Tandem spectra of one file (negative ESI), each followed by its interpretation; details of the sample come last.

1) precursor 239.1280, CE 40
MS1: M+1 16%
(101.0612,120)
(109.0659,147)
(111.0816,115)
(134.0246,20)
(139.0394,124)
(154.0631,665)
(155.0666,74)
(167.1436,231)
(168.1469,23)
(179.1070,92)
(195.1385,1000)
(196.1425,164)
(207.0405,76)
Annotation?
C13H19O4-; most likely C13H20O4 as [M-H]-. No structure assigned. Confidence 0.98. Retention 10.3 min.
Assigned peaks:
  101.0612 = C5H9O2-
  109.0659 = C7H9O-
  111.0816 = C7H11O-
  139.0394 = C7H7O3-
  154.0631 = C8H10O3-•
  167.1436 = C11H19O- (C2O3 lost)
  179.1070 = C11H15O2- (C2H4O2 lost)
  195.1385 = C12H19O2- (CO2 lost)
Structure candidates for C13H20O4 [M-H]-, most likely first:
  7% CC(C)CC(=O)C1=C(O)C(CC(C)C)OC1=O
  7% CC(C)(C)C(=O)C1(O)OC(=O)C=C1C(C)(C)C (in silico)
  86% something else

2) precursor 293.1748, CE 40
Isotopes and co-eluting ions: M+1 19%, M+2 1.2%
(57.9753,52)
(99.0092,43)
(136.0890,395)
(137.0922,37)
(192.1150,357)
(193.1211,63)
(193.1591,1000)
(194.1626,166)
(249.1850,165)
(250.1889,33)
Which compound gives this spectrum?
The ion is C17H25O4-. Confidence 1.00. Retention 10.4 min.
Assigned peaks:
  99.0092 = C4H3O3-
  136.0890 = C9H12O-•
  192.1150 = C12H16O2-•
  193.1591 = C13H21O-
  249.1850 = C16H25O2- (CO2 lost)

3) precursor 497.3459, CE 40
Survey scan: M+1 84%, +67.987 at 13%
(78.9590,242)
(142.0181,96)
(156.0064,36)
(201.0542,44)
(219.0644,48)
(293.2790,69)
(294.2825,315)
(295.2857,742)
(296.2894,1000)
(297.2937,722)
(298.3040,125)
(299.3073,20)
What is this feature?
Unassigned. Retention 10.8 min.

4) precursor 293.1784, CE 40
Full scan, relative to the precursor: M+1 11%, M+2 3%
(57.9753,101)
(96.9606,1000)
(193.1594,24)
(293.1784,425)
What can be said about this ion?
C14H29O4S-; most likely C14H30O4S as [M-H]-. No structure assigned. Class: Organic sulfuric acids and derivatives. Confidence 0.93. Retention 11.5 min.
Assigned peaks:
  96.9606 = HO4S-
  293.1784 = C14H29O4S- (precursor)
Structure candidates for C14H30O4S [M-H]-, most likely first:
  48% sodium-tetradecyl-sulfate, CCCCC(CC)CCC(CC(C)C)OS(=O)(=O)O
  4% tetradecan-2-yl hydrogen sulfate, CCCCCCCCCCCCC(C)OS(=O)(=O)O
  4% Myristyl sulfate, CCCCCCCCCCCCCCOS(=O)(=O)O
  44% something else

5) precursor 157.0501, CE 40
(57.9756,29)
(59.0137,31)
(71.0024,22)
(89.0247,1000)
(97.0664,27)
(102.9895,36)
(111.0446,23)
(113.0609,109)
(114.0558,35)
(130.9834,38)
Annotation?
The ion is C7H9O4-. Confidence 0.99. Retention 12.6 min.
Assigned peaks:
  89.0247 = C3H5O3- (C4H4O lost)
  113.0609 = C6H9O2- (CO2 lost)

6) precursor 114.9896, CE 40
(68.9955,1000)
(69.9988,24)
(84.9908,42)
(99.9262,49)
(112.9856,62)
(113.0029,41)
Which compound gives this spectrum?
No annotation. Retention 12.3 min.

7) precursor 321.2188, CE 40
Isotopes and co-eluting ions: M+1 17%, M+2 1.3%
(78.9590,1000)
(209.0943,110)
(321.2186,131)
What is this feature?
C16H34O4P-; most likely C16H35O4P as [M-H]-. No structure assigned. Class: Organic phosphoric acids and derivatives. Confidence 0.98. Retention 11.7 min.
Assigned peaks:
  78.9590 = O3P-
  209.0943 = C8H18O4P-
  321.2186 = C16H34O4P- (precursor)
Structure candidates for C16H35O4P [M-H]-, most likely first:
  30% Bis(2-ethylhexyl) phosphate, CCCCC(CC)COP(=O)(O)OCC(CC)CCCC
  9% dioctyl hydrogen phosphate, CCCCCCCCOP(=O)(O)OCCCCCCCC
  6% bis(6-methylheptyl) hydrogen phosphate, CC(C)CCCCCOP(=O)(O)OCCCCCC(C)C
  55% something else

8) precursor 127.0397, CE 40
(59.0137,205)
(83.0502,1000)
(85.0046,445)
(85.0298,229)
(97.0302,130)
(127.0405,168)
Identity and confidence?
The ion is C6H7O3-. Confidence 0.99. Retention 11.1 min.
Assigned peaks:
  59.0137 = C2H3O2- (C4H4O lost)
  83.0502 = C5H7O- (CO2 lost)
  85.0298 = C4H5O2- (C2H2O lost)
  97.0302 = C5H5O2- (CH2O lost)
  127.0405 = C6H7O3- (precursor)

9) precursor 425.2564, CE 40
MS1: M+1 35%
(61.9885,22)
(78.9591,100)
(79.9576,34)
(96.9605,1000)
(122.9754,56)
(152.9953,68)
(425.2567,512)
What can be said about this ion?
C20H41O7S-; most likely C20H42O7S as [M-H]-. No structure assigned. Class: Organic sulfuric acids and derivatives. Confidence 0.98. Retention 12.7 min.
Assigned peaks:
  96.9605 = HO4S-
  122.9754 = C2H3O4S-
  425.2567 = C20H41O7S- (precursor)
Structure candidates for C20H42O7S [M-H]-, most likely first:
  51% 2-[2-(2-tetradecoxyethoxy)ethoxy]ethyl hydrogen sulfate, CCCCCCCCCCCCCCOCCOCCOCCOS(=O)(=O)O
  49% something else

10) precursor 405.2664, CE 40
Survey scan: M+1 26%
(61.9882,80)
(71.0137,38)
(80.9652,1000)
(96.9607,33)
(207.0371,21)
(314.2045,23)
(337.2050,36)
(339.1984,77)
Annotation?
C21H41O5S-; most likely C21H42O5S as [M-H]-. No structure assigned. Class: Fatty Acyls. Confidence 0.98. Retention 12.2 min.
Assigned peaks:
  80.9652 = HO3S-
  339.1984 = C19H31O3S- (C2H10O2 lost)
Structure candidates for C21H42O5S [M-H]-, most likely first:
  15% CCCCCCCCCCCCCCCCCCOC(=O)CCS(=O)(=O)O (in silico)
  85% something else

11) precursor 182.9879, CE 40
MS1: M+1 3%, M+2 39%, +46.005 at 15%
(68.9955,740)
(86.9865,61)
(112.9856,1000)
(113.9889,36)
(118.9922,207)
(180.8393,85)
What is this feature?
The ion is C3HF6O2-. Class: Organooxygen compounds. Confidence 0.99. Retention 10.2 min.
Assigned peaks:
  68.9955 = CF3-
  112.9856 = C2F3O2- (CHF3 lost)
  118.9922 = C2F5- (CHFO2 lost)

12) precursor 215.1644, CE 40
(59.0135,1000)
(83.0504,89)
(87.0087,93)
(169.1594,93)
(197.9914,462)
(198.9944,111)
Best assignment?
The ion is C12H23O3-. Confidence 0.99. Retention 10.3 min.
Assigned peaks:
  59.0135 = C2H3O2-
  83.0504 = C5H7O-
  87.0087 = C3H3O3-
  169.1594 = C11H21O- (CH2O2 lost)

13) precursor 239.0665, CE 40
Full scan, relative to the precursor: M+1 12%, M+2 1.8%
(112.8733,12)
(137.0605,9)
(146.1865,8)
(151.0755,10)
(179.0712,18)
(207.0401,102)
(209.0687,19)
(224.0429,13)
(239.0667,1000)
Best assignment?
The ion is C10H11N2O5-. Class: Phenols. Confidence 1.00. Retention 11.7 min.
Assigned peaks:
  137.0605 = C8H9O2-
  151.0755 = C9H11O2- (CN2O3 lost)
  207.0401 = C9H7N2O4- (CH4O lost)
  224.0429 = C9H8N2O5-•
  239.0667 = C10H11N2O5- (precursor)

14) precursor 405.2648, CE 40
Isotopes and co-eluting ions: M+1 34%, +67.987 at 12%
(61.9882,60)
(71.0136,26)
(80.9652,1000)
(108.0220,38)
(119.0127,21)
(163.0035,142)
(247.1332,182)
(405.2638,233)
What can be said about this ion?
C21H41O5S-; most likely C21H42O5S as [M-H]-. No structure assigned. Confidence 0.95. Retention 12.6 min.
Assigned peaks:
  80.9652 = HO3S-
  405.2638 = C21H41O5S- (precursor)
Structure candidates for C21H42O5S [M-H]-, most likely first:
  15% CCCCCCCCCCCCCCCCCCOC(=O)CCS(=O)(=O)O (in silico)
  85% something else

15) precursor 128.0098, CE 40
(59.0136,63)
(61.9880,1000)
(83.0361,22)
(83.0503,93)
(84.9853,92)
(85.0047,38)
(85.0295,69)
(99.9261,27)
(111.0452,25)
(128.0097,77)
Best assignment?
The ion is C3H2N3O3-. Confidence 0.98. Retention 9.9 min.

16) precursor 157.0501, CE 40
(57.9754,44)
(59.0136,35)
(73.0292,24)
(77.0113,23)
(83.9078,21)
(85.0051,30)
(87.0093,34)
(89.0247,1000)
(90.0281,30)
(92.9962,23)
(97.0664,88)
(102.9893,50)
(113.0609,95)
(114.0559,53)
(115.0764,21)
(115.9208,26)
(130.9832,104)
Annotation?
The ion is C7H9O4-. Confidence 0.99. Retention 11.9 min.
Assigned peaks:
  89.0247 = C3H5O3- (C4H4O lost)
  113.0609 = C6H9O2- (CO2 lost)

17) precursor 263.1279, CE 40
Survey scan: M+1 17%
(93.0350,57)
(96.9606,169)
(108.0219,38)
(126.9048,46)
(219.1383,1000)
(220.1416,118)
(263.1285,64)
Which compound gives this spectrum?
C15H19O4-; most likely C15H20O4 as [M-H]-. No structure assigned. Confidence 0.99. Retention 10.8 min.
Assigned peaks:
  93.0350 = C6H5O-
  219.1383 = C14H19O2- (CO2 lost)
  263.1285 = C15H19O4- (precursor)

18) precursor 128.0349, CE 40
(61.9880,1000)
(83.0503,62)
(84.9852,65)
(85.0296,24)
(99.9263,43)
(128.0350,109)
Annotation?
The ion is C5H6NO3-. Confidence 0.98. Retention 9.9 min.

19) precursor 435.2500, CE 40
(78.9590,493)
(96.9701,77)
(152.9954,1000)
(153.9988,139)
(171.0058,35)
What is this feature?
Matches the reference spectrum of LPA 18:1: C21H41O7P, ion [M-H]-. Class: lysophosphatidic acid. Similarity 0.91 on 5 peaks. Retention 11.9 min.
Assigned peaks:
  78.9590 = O3P-
  96.9701 = H2O4P-
  152.9954 = C3H6O5P-
  171.0058 = C3H8O6P-

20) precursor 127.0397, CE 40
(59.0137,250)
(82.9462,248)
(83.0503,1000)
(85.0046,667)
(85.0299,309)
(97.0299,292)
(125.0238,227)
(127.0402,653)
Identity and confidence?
The ion is C6H7O3-. Confidence 0.99. Retention 10.5 min.
Assigned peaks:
  59.0137 = C2H3O2- (C4H4O lost)
  83.0503 = C5H7O- (CO2 lost)
  85.0299 = C4H5O2- (C2H2O lost)
  97.0299 = C5H5O2- (CH2O lost)
  127.0402 = C6H7O3- (precursor)

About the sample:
Source: Caenorhabditis elegans
Sample: fraction: 4.5-5 min; treatment: heat shock; method: negative mode; fractionation: fraction 4.5-5 min
Title: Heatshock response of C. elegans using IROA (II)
